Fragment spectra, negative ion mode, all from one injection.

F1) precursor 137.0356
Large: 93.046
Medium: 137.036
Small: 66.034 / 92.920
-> Ion C6H5N2O2-, likely [M-H]- of C6H6N2O2; structure open. (p = 0.99). Elutes at 174 s. Collision energy 40.
Assigned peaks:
  66.034 = C4H4N-
  93.046 = C5H5N2-
  137.036 = precursor
Chance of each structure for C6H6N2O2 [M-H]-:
  Urocanic acid, O=C(O)C=Cc1cnc[nH]1, p=14%
  2-aminonicotinic acid, Nc1ncccc1C(=O)O, p=11%
  6-aminonicotinic acid, Nc1ccc(C(=O)O)cn1, p=5%
  4H-diazepine-5-carboxylic acid, O=C(O)C1=CC=NN=CC1, p=5%
  other, p=65%

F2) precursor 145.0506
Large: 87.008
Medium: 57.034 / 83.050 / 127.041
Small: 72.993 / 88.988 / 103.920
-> Composition C6H9O4-; not identified further. (p = 1.00). Elutes at 222 s. Collision energy 40.
Assigned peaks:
  57.034 = C3H5O-
  72.993 = C2HO3-
  83.050 = C5H7O-
  87.008 = C3H3O3-
  88.988 = C2HO4-
  127.041 = C6H7O3-

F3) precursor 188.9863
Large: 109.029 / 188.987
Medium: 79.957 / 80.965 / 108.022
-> Composition C6H5O5S-; not identified further. (p = 1.00). Elutes at 240 s. Collision energy 40.
Assigned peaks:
  80.965 = HO3S-
  108.022 = C6H4O2-•
  109.029 = C6H5O2-
  188.987 = precursor

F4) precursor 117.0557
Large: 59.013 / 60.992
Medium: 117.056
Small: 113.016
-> Composition C5H9O3-; not identified further. (p = 1.00). Elutes at 240 s. Collision energy 40.
Assigned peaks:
  59.013 = C2H3O2-
  60.992 = CHO3-
  117.056 = precursor

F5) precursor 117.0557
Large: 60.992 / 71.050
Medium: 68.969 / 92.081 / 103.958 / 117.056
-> Composition C5H9O3-; not identified further. (p = 1.00). Elutes at 292 s. Collision energy 40.
Assigned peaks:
  60.992 = CHO3-
  71.050 = C4H7O-
  117.056 = precursor

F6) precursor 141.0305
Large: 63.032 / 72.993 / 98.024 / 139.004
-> Composition C5H5N2O3-; not identified further. (p = 0.94). Elutes at 347 s. Collision energy 40.
Assigned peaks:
  72.993 = C2HO3-
  98.024 = C4H4NO2-

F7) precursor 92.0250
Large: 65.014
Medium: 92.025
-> Ion C4H2N3-, likely [M-H]- of C4H3N3; structure open. Likely class: Organonitrogen compounds. (p = 0.99). Elutes at 370 s. Collision energy 40.
Assigned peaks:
  65.014 = C3HN2-
  92.025 = precursor
Chance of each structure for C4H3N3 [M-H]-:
  2-(aminomethylidene)propanedinitrile, N#CC(C#N)=CN, p=29%
  2-aminobut-2-enedinitrile, N#CC=C(N)C#N, p=5%
  1H-pyrazole-4-carbonitrile, N#Cc1cn[nH]c1, p=4%
  other, p=62%

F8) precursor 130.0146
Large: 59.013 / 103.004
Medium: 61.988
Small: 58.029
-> Composition C4H4NO4-; not identified further. (p = 0.98). Elutes at 372 s. Collision energy 40.
Assigned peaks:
  58.029 = C2H4NO-
  59.013 = C2H3O2-
  103.004 = C3H3O4-

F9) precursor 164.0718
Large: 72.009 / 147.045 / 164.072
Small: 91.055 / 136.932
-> Neutral formula C9H11NO2 ([M-H]-); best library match Phenylalanine, SMILES NC(Cc1ccccc1)C(=O)O. Belongs to Carboxylic acids and derivatives. Elutes at 377 s. Collision energy 40.
Assigned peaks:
  72.009 = C2H2NO2-
  91.055 = C7H7-
  147.045 = C9H7O2-
  164.072 = precursor

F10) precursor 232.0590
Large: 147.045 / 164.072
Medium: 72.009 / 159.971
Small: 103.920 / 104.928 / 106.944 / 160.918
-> C9H11NO2, seen as [M-H+HCOONa]-; assigned to Phenylalanine, NC(Cc1ccccc1)C(=O)O. Likely class: Carboxylic acids and derivatives. This ion alone may not settle the call. (p = 0.90). Elutes at 377 s. Collision energy 40.
Assigned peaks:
  72.009 = C2H2NO2-
  147.045 = C9H7O2-
  164.072 = C9H10NO2-

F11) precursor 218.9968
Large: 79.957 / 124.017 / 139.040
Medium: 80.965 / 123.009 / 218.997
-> Composition C7H7O6S-; not identified further. Likely class: Organic sulfuric acids and derivatives. (p = 1.00). Elutes at 379 s. Collision energy 40.
Assigned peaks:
  80.965 = HO3S-
  124.017 = C6H4O3-•
  139.040 = C7H7O3-
  218.997 = precursor

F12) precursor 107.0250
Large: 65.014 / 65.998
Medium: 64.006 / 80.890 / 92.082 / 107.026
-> Ion C5H3N2O-, likely [M-H]- of C5H4N2O; structure open. (p = 0.94). Elutes at 383 s. Collision energy 40.
Assigned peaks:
  64.006 = C3N2-•
  65.014 = C3HN2-
  65.998 = C3NO-
  107.026 = precursor

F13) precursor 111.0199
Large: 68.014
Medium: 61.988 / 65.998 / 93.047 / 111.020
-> Composition C4H3N2O2-; not identified further. (p = 1.00). Elutes at 390 s. Collision energy 40.
Assigned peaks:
  65.998 = C3NO-
  68.014 = C3H2NO-
  111.020 = precursor

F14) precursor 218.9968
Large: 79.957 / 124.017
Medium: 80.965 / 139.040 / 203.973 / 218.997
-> Ion C7H7O6S-, likely [M-H]- of C7H8O6S; structure open. Likely class: Organic sulfuric acids and derivatives. (p = 1.00). Elutes at 409 s. Collision energy 40.
Assigned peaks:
  80.965 = HO3S-
  124.017 = C6H4O3-•
  139.040 = C7H7O3-
  203.973 = C6H4O6S-•
  218.997 = precursor
Chance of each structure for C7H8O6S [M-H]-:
  (4-hydroxy-2-methoxyphenyl) hydrogen sulfate, COc1cc(O)ccc1OS(=O)(=O)O, p=17%
  COc1cc(OS(=O)(=O)O)ccc1O (in silico), p=7%
  2-methylpyrogallol sulfate, COc1c(O)cccc1OS(=O)(=O)O, p=6%
  other, p=70%

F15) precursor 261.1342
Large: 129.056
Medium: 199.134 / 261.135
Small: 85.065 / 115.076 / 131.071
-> Ion C12H21O6-, likely [M-H]- of C12H22O6; structure open. Likely class: Fatty Acyls. (p = 0.99). Elutes at 412 s. Collision energy 40.
Assigned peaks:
  85.065 = C5H9O-
  115.076 = C6H11O2-
  129.056 = C6H9O3-
  131.071 = C6H11O3-
  199.134 = C11H19O3-
  261.135 = precursor
Chance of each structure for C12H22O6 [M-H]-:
  2,3-dihydroxy-2,3-bis(2-methylpropyl)butanedioic acid, CC(C)CC(O)(C(=O)O)C(O)(CC(C)C)C(=O)O, p=11%
  2,3-dibutyl-2,3-dihydroxybutanedioic acid, CCCCC(O)(C(=O)O)C(O)(CCCC)C(=O)O, p=11%
  2,3-di(butan-2-yl)-2,3-dihydroxybutanedioic acid, CCC(C)C(O)(C(=O)O)C(O)(C(=O)O)C(C)CC, p=4%
  other, p=74%

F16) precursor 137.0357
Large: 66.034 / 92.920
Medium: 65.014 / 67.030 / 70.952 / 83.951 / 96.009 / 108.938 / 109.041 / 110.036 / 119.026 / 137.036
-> Composition C6H5N2O2-; not identified further. (p = 0.98). Elutes at 417 s. Collision energy 40.
Assigned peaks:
  65.014 = C3HN2-
  66.034 = C4H4N-
  67.030 = C3H3N2-
  96.009 = C4H2NO2-
  109.041 = C5H5N2O-
  137.036 = precursor

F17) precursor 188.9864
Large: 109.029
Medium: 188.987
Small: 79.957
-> Ion C6H5O5S-, likely [M-H]- of C6H6O5S; structure open. (p = 1.00). Elutes at 419 s. Collision energy 40.
Assigned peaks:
  109.029 = C6H5O2-
  188.987 = precursor
Chance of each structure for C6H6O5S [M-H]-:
  Pyrocatechol sulfate, O=S(=O)(O)Oc1ccccc1O, p=14%
  resorcinol sulfate, O=S(=O)(O)Oc1cccc(O)c1, p=8%
  Quinol sulfate, O=S(=O)(O)Oc1ccc(O)cc1, p=4%
  other, p=74%

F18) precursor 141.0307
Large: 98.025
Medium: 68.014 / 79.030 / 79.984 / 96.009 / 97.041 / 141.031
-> Composition C5H5N2O3-; not identified further. (p = 1.00). Elutes at 421 s. Collision energy 40.
Assigned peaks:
  68.014 = C3H2NO-
  79.030 = C4H3N2-
  96.009 = C4H2NO2-
  97.041 = C4H5N2O-
  98.025 = C4H4NO2-
  141.031 = precursor

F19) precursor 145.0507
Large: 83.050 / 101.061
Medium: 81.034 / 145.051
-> Composition C6H9O4-; not identified further. Likely class: Fatty Acyls. (p = 1.00). Elutes at 423 s. Collision energy 40.
Assigned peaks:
  81.034 = C5H5O-
  83.050 = C5H7O-
  101.061 = C5H9O2-
  145.051 = precursor

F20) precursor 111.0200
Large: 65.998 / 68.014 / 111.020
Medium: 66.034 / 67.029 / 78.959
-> Ion C4H3N2O2-, likely [M-H]- of C4H4N2O2; structure open. (p = 1.00). Elutes at 431 s. Collision energy 40.
Assigned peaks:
  65.998 = C3NO-
  67.029 = C3H3N2-
  68.014 = C3H2NO-
  111.020 = precursor
Chance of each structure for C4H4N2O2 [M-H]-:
  Uracil, O=c1cc[nH]c(=O)[nH]1, p=30%
  4-hydroxy-1H-pyrimidin-6-one, O=c1cc(O)nc[nH]1, p=18%
  O=C1C=CC(=NO)N1, p=13%
  4-iminooxazin-3-one, N=c1cco[nH]c1=O, p=10%
  3-aminopyrrole-2,5-dione, NC1=CC(=O)NC1=O, p=7%
  other, p=22%

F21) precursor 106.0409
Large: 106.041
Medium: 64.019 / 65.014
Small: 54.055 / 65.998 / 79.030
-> Ion C5H4N3-, likely [M-H]- of C5H5N3; structure open. (p = 0.97). Elutes at 431 s. Collision energy 40.
Assigned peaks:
  64.019 = C4H2N-
  65.014 = C3HN2-
  79.030 = C4H3N2-
  106.041 = precursor

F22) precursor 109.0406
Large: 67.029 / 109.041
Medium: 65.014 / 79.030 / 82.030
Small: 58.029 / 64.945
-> Ion C5H5N2O-, likely [M-H]- of C5H6N2O; structure open. (p = 0.97). Elutes at 432 s. Collision energy 40.
Assigned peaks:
  65.014 = C3HN2-
  67.029 = C3H3N2-
  79.030 = C4H3N2-
  82.030 = C4H4NO-
  109.041 = precursor
Chance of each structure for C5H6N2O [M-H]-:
  N-[(Z)-2-cyanoethenyl]acetamide, CC(=O)NC=CC#N, p=43%
  N-(1-cyanoethenyl)acetamide, C=C(C#N)NC(C)=O, p=8%
  other, p=49%

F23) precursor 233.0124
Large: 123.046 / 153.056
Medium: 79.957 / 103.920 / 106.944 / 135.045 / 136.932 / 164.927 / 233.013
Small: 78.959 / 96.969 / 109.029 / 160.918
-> Ion C8H9O6S-, likely [M-H]- of C8H10O6S; structure open. Likely class: Organic sulfuric acids and derivatives. (p = 1.00). Elutes at 433 s. Collision energy 40.
Assigned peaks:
  109.029 = C6H5O2-
  123.046 = C7H7O2-
  135.045 = C8H7O2-
  153.056 = C8H9O3-
  233.013 = precursor

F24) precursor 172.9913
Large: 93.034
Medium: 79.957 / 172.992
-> C6H6O4S, seen as [M-H]-; assigned to Phenylsulfate, O=S(=O)(O)Oc1ccccc1. (p = 0.94). Elutes at 441 s. Collision energy 40.
Assigned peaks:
  93.034 = C6H5O-
  172.992 = precursor
Chance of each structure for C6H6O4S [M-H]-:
  Phenylsulfate, O=S(=O)(O)Oc1ccccc1, p=94%
  other, p=6%

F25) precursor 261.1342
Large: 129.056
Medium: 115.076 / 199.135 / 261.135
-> Ion C12H21O6-, likely [M-H]- of C12H22O6; structure open. (p = 0.99). Elutes at 446 s. Collision energy 40.
Assigned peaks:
  115.076 = C6H11O2-
  129.056 = C6H9O3-
  199.135 = C11H19O3-
  261.135 = precursor
Chance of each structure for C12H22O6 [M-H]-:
  2,3-dihydroxy-2,3-bis(2-methylpropyl)butanedioic acid, CC(C)CC(O)(C(=O)O)C(O)(CC(C)C)C(=O)O, p=11%
  2,3-dibutyl-2,3-dihydroxybutanedioic acid, CCCCC(O)(C(=O)O)C(O)(CCCC)C(=O)O, p=11%
  2,3-di(butan-2-yl)-2,3-dihydroxybutanedioic acid, CCC(C)C(O)(C(=O)O)C(O)(C(=O)O)C(C)CC, p=4%
  other, p=74%

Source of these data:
Species: Canis lupus familiaris
MS platform: Thermo Q Exactive Orbitrap
Material: serum
Run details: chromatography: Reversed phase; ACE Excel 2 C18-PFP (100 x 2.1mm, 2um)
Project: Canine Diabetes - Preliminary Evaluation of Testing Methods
